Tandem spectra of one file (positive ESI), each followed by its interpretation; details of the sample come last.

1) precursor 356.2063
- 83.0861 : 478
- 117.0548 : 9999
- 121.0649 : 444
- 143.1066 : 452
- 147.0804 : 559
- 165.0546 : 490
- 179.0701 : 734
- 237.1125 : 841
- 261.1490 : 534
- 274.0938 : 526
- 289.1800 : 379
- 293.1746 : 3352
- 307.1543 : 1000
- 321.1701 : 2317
The ion is C18H30NO6+. Confidence 0.99. Retention time: 9.4 min.
Peak assignments: 83.0861 C6H11+ | 117.0548 C5H9O3+ | 121.0649 C8H9O+ | 143.1066 C8H15O2+ | 147.0804 C10H11O+ | 165.0546 C9H9O3+ (loss of C9H21NO3) | 179.0701 C10H11O3+ (loss of C8H19NO3) | 237.1125 C13H17O4+ (loss of C5H13NO2) | 261.1490 C16H21O3+ (loss of C2H9NO3) | 293.1746 C17H25O4+ (loss of CH5NO2) | 307.1543 C17H23O5+ (loss of CH7NO) | 321.1701 C18H25O5+ (loss of H2O + NH3)

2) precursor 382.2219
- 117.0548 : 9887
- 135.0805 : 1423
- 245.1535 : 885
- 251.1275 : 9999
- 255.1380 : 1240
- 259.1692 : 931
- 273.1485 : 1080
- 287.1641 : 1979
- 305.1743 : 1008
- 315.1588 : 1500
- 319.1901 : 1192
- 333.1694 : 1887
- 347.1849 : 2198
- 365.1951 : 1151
Ion C20H32NO6+, likely [M+NH4]+ of C20H28O6; structure open. Confidence 0.86. Retention time: 9.4 min.
Peak assignments: 117.0548 C5H9O3+ | 135.0805 C9H11O+ | 245.1535 C16H21O2+ (loss of C4H11NO4) | 251.1275 C14H19O4+ (loss of C6H13NO2) | 255.1380 C17H19O2+ (loss of C3H13NO4) | 259.1692 C17H23O2+ (loss of C3H9NO4) | 273.1485 C17H21O3+ (loss of C3H11NO3) | 287.1641 C18H23O3+ (loss of C2H9NO3) | 305.1743 C18H25O4+ (loss of C2H7NO2) | 315.1588 C19H23O4+ (loss of CH9NO2) | 319.1901 C19H27O4+ (loss of CH5NO2) | 333.1694 C19H25O5+ (loss of CH7NO) | 347.1849 C20H27O5+ (loss of H2O + NH3)

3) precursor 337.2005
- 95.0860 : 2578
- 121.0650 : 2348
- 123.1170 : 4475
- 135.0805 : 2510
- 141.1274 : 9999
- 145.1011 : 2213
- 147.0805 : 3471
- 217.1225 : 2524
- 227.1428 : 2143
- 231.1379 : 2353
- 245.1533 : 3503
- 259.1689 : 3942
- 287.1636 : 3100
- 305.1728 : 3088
The ion is C19H29O5+. Confidence 1.00. Retention time: 9.5 min.
Peak assignments: 95.0860 C7H11+ | 121.0650 C8H9O+ | 123.1170 C9H15+ | 135.0805 C9H11O+ | 141.1274 C9H17O+ (loss of C10H12O4) | 145.1011 C11H13+ (loss of C8H16O5) | 147.0805 C10H11O+ (loss of C9H18O4) | 217.1225 C14H17O2+ (loss of C5H12O3) | 227.1428 C16H19O+ (loss of C3H10O4) | 231.1379 C15H19O2+ (loss of C4H10O3) | 245.1533 C16H21O2+ (loss of C3H8O3) | 259.1689 C17H23O2+ (loss of C2H6O3) | 287.1636 C18H23O3+ (loss of CH6O2)

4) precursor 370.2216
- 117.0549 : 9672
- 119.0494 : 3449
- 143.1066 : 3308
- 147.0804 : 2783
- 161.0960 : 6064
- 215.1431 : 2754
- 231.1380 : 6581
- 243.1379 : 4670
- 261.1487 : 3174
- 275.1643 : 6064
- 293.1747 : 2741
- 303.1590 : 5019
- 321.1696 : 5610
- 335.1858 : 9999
Ion C19H32NO6+, likely [M+NH4]+ of C19H28O6; structure open. Confidence 0.96. Retention time: 9.5 min.
Peak assignments: 117.0549 C5H9O3+ | 119.0494 C8H7O+ | 143.1066 C8H15O2+ | 147.0804 C10H11O+ | 161.0960 C11H13O+ | 243.1379 C16H19O2+ (loss of C3H13NO4) | 261.1487 C16H21O3+ (loss of C3H11NO3) | 275.1643 C17H23O3+ (loss of C2H9NO3) | 293.1747 C17H25O4+ (loss of C2H7NO2) | 303.1590 C18H23O4+ (loss of CH9NO2) | 321.1696 C18H25O5+ (loss of CH7NO) | 335.1858 C19H27O5+ (loss of H2O + NH3)

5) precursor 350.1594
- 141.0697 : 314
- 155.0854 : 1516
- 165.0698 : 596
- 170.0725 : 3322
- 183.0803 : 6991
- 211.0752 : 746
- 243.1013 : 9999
The ion is C18H24NO6+. Confidence 0.96. Retention time: 9.5 min.
Peak assignments: 155.0854 C12H11+ (loss of C6H13NO6) | 165.0698 C13H9+ (loss of C5H15NO6) | 170.0725 C12H10O+• | 183.0803 C13H11O+ (loss of C5H13NO5) | 243.1013 C15H15O3+ (loss of C3H9NO3)

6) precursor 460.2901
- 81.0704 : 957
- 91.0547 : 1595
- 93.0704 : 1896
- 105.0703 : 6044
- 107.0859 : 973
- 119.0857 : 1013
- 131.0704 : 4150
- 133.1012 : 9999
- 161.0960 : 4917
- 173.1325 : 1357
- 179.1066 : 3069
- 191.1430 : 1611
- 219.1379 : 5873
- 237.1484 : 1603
Ion C23H42NO8+, likely [M+NH4]+ of C23H38O8; structure open. Confidence 0.90. Retention time: 9.5 min.
Peak assignments: 81.0704 C6H9+ | 91.0547 C7H7+ | 93.0704 C7H9+ | 105.0703 C8H9+ | 107.0859 C8H11+ | 119.0857 C9H11+ | 131.0704 C6H11O3+ | 133.1012 C10H13+ | 161.0960 C11H13O+ | 173.1325 C13H17+ | 179.1066 C11H15O2+ | 191.1430 C13H19O+ | 219.1379 C14H19O2+ | 237.1484 C14H21O3+

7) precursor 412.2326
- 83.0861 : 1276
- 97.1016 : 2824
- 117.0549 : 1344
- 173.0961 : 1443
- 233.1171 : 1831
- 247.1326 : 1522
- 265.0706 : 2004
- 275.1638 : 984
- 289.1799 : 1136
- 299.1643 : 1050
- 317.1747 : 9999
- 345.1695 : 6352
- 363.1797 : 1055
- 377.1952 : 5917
Ion C21H34NO7+, likely [M+NH4]+ of C21H30O7; structure open. Confidence 0.95. Retention time: 9.5 min.
Peak assignments: 83.0861 C6H11+ | 97.1016 C7H13+ | 117.0549 C5H9O3+ | 173.0961 C12H13O+ | 233.1171 C14H17O3+ (loss of C7H17NO4) | 247.1326 C15H19O3+ (loss of C6H15NO4) | 275.1638 C17H23O3+ (loss of C4H11NO4) | 289.1799 C18H25O3+ (loss of C3H9NO4) | 299.1643 C19H23O3+ (loss of C2H11NO4) | 317.1747 C19H25O4+ (loss of C2H9NO3) | 345.1695 C20H25O5+ (loss of CH9NO2) | 363.1797 C20H27O6+ (loss of CH7NO)

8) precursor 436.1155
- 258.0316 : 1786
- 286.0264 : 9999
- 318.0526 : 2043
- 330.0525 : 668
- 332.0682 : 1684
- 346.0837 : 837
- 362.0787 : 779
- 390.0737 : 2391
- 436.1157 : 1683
Ion C21H23ClNO7+, likely [M+H]+ of C21H22ClNO7; structure open. Likely class: Benzene and substituted derivatives. Confidence 0.97. Retention time: 9.6 min.
Peak assignments: 258.0316 C14H9ClNO2+ (loss of C7H14O5) | 286.0264 C15H9ClNO3+ (loss of C6H14O4) | 318.0526 C16H13ClNO4+ (loss of C5H10O3) | 330.0525 C17H13ClNO4+ (loss of C4H10O3) | 332.0682 C17H15ClNO4+ (loss of C4H8O3) | 346.0837 C18H17ClNO4+ (loss of C3H6O3) | 362.0787 C18H17ClNO5+ (loss of C3H6O2) | 390.0737 C19H17ClNO6+ (loss of C2H6O) | 436.1157 precursor
Candidates for C21H22ClNO7 [M+H]+, with the chance of each: CCOC(=O)c1c(COCC(=O)OC)nc(C)c(C(=O)OC)c1-c1ccccc1Cl (in silico) 0.19 | CCOC(=O)c1c(C)nc(COCC(=O)O)c(C(=O)OCC)c1-c1ccccc1Cl (in silico) 0.03 | not listed 0.78

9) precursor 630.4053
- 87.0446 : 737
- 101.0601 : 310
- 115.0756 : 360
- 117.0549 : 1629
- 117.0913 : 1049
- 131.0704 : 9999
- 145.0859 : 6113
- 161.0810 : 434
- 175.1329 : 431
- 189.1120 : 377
Ion C29H60NO13+, likely [M+NH4]+ of C29H56O13; structure open. Confidence 0.93. Retention time: 9.6 min.
Peak assignments: 87.0446 C4H7O2+ | 117.0549 C5H9O3+ | 117.0913 C6H13O2+ | 131.0704 C6H11O3+ | 145.0859 C7H13O3+ | 161.0810 C7H13O4+ | 175.1329 C9H19O3+

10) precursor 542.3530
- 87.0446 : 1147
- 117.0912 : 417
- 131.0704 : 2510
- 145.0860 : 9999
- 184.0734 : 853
Ion C25H52NO11+, likely [M+NH4]+ of C25H48O11; structure open. Confidence 0.91. Retention time: 9.6 min.
Peak assignments: 87.0446 C4H7O2+ | 117.0912 C6H13O2+ | 131.0704 C6H11O3+ | 145.0860 C7H13O3+

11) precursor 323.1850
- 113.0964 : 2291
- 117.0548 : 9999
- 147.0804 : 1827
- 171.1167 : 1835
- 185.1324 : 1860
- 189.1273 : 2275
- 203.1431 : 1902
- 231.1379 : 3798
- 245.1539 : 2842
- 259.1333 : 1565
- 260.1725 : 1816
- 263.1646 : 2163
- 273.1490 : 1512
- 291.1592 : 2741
The ion is C18H27O5+. Confidence 0.97. Retention time: 9.6 min.
Peak assignments: 113.0964 C7H13O+ | 117.0548 C5H9O3+ | 147.0804 C10H11O+ (loss of C8H16O4) | 171.1167 C13H15+ (loss of C5H12O5) | 185.1324 C14H17+ (loss of C4H10O5) | 189.1273 C13H17O+ (loss of C5H10O4) | 203.1431 C14H19O+ (loss of C4H8O4) | 231.1379 C15H19O2+ (loss of C3H8O3) | 245.1539 C16H21O2+ (loss of C2H6O3) | 259.1333 C16H19O3+ (loss of C2H8O2) | 263.1646 C16H23O3+ (loss of C2H4O2) | 273.1490 C17H21O3+ (loss of CH6O2) | 291.1592 C17H23O4+ (loss of CH4O)

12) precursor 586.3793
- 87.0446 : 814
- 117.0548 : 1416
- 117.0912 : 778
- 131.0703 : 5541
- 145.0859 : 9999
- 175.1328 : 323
Ion C27H56NO12+, likely [M+NH4]+ of C27H52O12; structure open. Confidence 0.95. Retention time: 9.7 min.
Peak assignments: 87.0446 C4H7O2+ | 117.0548 C5H9O3+ | 117.0912 C6H13O2+ | 131.0703 C6H11O3+ | 145.0859 C7H13O3+

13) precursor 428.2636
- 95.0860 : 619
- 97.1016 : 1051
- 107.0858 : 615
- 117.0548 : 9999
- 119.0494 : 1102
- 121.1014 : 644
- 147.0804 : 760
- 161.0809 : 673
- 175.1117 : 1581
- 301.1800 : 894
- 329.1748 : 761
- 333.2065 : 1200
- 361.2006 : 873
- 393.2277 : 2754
Ion C22H38NO7+, likely [M+NH4]+ of C22H34O7; structure open. Confidence 0.96. Retention time: 9.7 min.
Peak assignments: 95.0860 C7H11+ | 97.1016 C7H13+ | 107.0858 C8H11+ | 117.0548 C5H9O3+ | 119.0494 C8H7O+ | 121.1014 C9H13+ | 147.0804 C10H11O+ | 161.0809 C7H13O4+ | 175.1117 C12H15O+ | 301.1800 C19H25O3+ (loss of C3H13NO4) | 329.1748 C20H25O4+ (loss of C2H13NO3) | 333.2065 C20H29O4+ (loss of C2H9NO3) | 361.2006 C21H29O5+ (loss of CH9NO2) | 393.2277 C22H33O6+ (loss of H2O + NH3)

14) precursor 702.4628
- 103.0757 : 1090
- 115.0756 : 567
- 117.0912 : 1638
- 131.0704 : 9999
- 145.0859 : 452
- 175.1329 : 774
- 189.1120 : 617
Ion C33H68NO14+, likely [M+NH4]+ of C33H64O14; structure open. Likely class: Carboxylic acids and derivatives. Confidence 0.90. Retention time: 9.7 min.
Peak assignments: 103.0757 C5H11O2+ | 115.0756 C6H11O2+ | 117.0912 C6H13O2+ | 131.0704 C6H11O3+ | 145.0859 C7H13O3+ | 175.1329 C9H19O3+ | 189.1120 C9H17O4+

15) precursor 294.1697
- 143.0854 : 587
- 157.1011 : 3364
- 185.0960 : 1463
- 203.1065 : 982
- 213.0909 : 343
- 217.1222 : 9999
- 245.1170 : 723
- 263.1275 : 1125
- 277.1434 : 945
The ion is C16H24NO4+. Confidence 1.00. Retention time: 9.7 min.
Peak assignments: 143.0854 C11H11+ (loss of C5H13NO4) | 157.1011 C12H13+ (loss of C4H11NO4) | 185.0960 C13H13O+ (loss of C3H11NO3) | 203.1065 C13H15O2+ (loss of C3H9NO2) | 217.1222 C14H17O2+ (loss of C2H7NO2) | 245.1170 C15H17O3+ (loss of CH7NO) | 263.1275 C15H19O4+ (loss of CH5N) | 277.1434 C16H21O4+ (loss of NH3)

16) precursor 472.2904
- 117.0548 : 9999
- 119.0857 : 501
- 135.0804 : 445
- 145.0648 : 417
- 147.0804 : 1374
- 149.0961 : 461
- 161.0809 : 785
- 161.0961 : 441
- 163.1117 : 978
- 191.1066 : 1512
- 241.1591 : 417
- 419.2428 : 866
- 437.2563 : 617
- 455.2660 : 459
Ion C24H42NO8+, likely [M+NH4]+ of C24H38O8; structure open. Confidence 0.98. Retention time: 9.8 min.
Peak assignments: 117.0548 C5H9O3+ | 119.0857 C9H11+ | 135.0804 C9H11O+ | 145.0648 C10H9O+ | 147.0804 C10H11O+ | 149.0961 C10H13O+ | 161.0809 C7H13O4+ | 161.0961 C11H13O+ | 163.1117 C11H15O+ | 191.1066 C12H15O2+ | 241.1591 C17H21O+ | 419.2428 C24H35O6+ (loss of 2 H2O + NH3)

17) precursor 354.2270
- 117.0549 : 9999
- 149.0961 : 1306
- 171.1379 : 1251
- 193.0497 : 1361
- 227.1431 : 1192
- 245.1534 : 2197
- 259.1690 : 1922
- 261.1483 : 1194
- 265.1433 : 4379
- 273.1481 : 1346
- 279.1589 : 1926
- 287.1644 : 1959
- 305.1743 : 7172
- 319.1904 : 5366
The ion is C19H32NO5+. Confidence 1.00. Retention time: 9.8 min.
Peak assignments: 117.0549 C5H9O3+ | 149.0961 C10H13O+ | 171.1379 C10H19O2+ (loss of C9H13NO3) | 193.0497 C10H9O4+ (loss of C9H23NO) | 227.1431 C16H19O+ (loss of C3H13NO4) | 245.1534 C16H21O2+ (loss of C3H11NO3) | 259.1690 C17H23O2+ (loss of C2H9NO3) | 261.1483 C16H21O3+ (loss of C3H11NO2) | 265.1433 C15H21O4+ (loss of C4H11NO) | 273.1481 C17H21O3+ (loss of C2H11NO2) | 279.1589 C16H23O4+ (loss of C3H9NO) | 287.1644 C18H23O3+ (loss of CH9NO2) | 305.1743 C18H25O4+ (loss of CH7NO) | 319.1904 C19H27O4+ (loss of H2O + NH3)

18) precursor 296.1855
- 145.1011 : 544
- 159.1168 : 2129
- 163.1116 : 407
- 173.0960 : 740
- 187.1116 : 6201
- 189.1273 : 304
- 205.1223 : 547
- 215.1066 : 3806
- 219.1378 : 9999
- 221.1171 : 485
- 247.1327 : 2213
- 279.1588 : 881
The ion is C16H26NO4+. Confidence 1.00. Retention time: 9.8 min.
Peak assignments: 145.1011 C11H13+ (loss of C5H13NO4) | 159.1168 C12H15+ (loss of C4H11NO4) | 163.1116 C11H15O+ (loss of C5H11NO3) | 187.1116 C13H15O+ (loss of C3H11NO3) | 205.1223 C13H17O2+ (loss of C3H9NO2) | 215.1066 C14H15O2+ (loss of C2H11NO2) | 219.1378 C14H19O2+ (loss of C2H7NO2) | 221.1171 C13H17O3+ (loss of C3H9NO) | 247.1327 C15H19O3+ (loss of CH7NO) | 279.1588 C16H23O4+ (loss of NH3)

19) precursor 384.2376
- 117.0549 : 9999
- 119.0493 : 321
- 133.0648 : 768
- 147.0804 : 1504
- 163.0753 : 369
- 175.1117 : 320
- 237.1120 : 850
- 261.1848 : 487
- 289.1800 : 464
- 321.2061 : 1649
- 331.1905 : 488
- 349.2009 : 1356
Ion C20H34NO6+, likely [M+NH4]+ of C20H30O6; structure open. Confidence 0.99. Retention time: 9.8 min.
Peak assignments: 117.0549 C5H9O3+ | 133.0648 C9H9O+ | 147.0804 C10H11O+ | 237.1120 C13H17O4+ (loss of C7H17NO2) | 261.1848 C17H25O2+ (loss of C3H9NO4) | 289.1800 C18H25O3+ (loss of C2H9NO3) | 321.2061 C19H29O4+ (loss of CH5NO2) | 331.1905 C20H27O4+ (loss of 2 H2O + NH3) | 349.2009 C20H29O5+ (loss of H2O + NH3)

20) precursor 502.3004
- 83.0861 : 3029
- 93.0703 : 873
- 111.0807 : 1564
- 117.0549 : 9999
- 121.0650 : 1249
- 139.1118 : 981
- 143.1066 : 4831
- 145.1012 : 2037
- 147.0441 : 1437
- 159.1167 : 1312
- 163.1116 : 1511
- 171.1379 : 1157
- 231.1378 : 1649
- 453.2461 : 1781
Ion C25H44NO9+, likely [M+NH4]+ of C25H40O9; structure open. Confidence 0.93. Retention time: 9.9 min.
Peak assignments: 83.0861 C6H11+ | 93.0703 C7H9+ | 111.0807 C7H11O+ | 117.0549 C5H9O3+ | 121.0650 C8H9O+ | 139.1118 C9H15O+ | 143.1066 C8H15O2+ | 145.1012 C11H13+ | 147.0441 C9H7O2+ | 159.1167 C12H15+ | 163.1116 C11H15O+ | 171.1379 C10H19O2+ | 231.1378 C15H19O2+

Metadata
Source given for the study: environmental samples
Acquired on: Q Exactive
Preparation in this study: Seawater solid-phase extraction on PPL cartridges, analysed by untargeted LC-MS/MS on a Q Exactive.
Extract: PPL solid-phase extraction
Material: coastal sea water DOM
Study: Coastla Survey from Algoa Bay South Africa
